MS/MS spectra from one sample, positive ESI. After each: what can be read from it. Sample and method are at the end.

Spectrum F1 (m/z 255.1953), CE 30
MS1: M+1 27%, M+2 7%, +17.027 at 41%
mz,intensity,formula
69.070,15,C5H9+
83.086,28,C6H11+
85.065,14,C5H9O+
95.085,16,C7H11+
109.101,43,C8H13+
111.080,28,C7H11O+
123.116,39,C9H15+
125.096,12,C8H13O+
127.112,100,C8H15O+
129.091,43,C7H13O2+
135.117,13,C10H15+
137.133,11,C10H17+
139.112,9,C9H15O+
141.128,19,C9H17O+
153.128,23,C10H17O+
167.106,9,C10H15O2+ (C5H12O lost)
169.123,19,C10H17O2+ (C5H10O lost)
171.139,10,
191.180,9,C14H23+ (CH2O2 + H2O lost)
195.138,14,C12H19O2+ (C3H8O lost)
219.174,13,C15H23O+ (2 H2O lost)
237.186,25,
Call: Ion formula C15H27O3+; adduct and structure open. (p = 1.00). RT 59 s.

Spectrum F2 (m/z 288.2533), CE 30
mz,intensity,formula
80.103,18,
88.076,36,C4H10NO+
97.065,20,C6H9O+
106.086,100,C4H12NO2+
123.081,18,C8H11O+
227.201,25,C14H27O2+ (C2H7NO lost)
Call: Lauryl diethanolamide, CCCCCCCCCCCC(=O)N(CCO)CCO or a close isomer (C16H33NO3, [M+H]+). Class: Fatty Acyls. (p = 0.96). RT 93 s.
Ranked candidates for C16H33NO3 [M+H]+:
  Lauryl diethanolamide, CCCCCCCCCCCC(=O)N(CCO)CCO: 15%
  none of these: 85%

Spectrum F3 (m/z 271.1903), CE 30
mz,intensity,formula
95.086,67,C7H11+
99.081,100,C6H11O+
113.059,73,C6H9O2+
265.922,82,
Call: Ion formula C15H27O4+; adduct and structure open. (p = 0.97). RT 97 s.

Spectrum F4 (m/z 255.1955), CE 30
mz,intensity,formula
62.060,77,
83.085,58,C6H11+
95.086,46,C7H11+
107.085,47,C8H11+
109.101,76,C8H13+
111.044,67,C6H7O2+
123.117,100,C9H15+
125.886,47,
135.117,59,C10H15+
177.165,51,
183.174,53,C12H23O+ (C3H4O2 lost)
195.139,51,
209.117,44,
237.184,85,C15H25O2+ (H2O lost)
Call: Ion formula C15H27O3+; adduct and structure open. (p = 0.96). RT 105 s.

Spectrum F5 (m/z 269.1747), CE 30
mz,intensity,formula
97.065,64,C6H9O+
109.101,79,C8H13+
121.102,60,
123.117,100,C9H15+
137.132,89,C10H17+
165.092,63,
Call: Ion formula C15H25O4+; adduct and structure open. (p = 0.99). RT 148 s.

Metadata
MS platform: Thermo Orbitrap ID-X Tribrid
Study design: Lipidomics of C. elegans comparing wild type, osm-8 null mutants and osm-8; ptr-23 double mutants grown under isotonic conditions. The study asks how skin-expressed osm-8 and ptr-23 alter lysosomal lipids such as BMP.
Run details: method: positive mode lipidomics, C18; run type: pooled QC; material: Worms; chromatography: Reversed phase; Thermo Accucore Vanquish C18+ UHPLC (100 x 2.1mm, 1.5um)
Study: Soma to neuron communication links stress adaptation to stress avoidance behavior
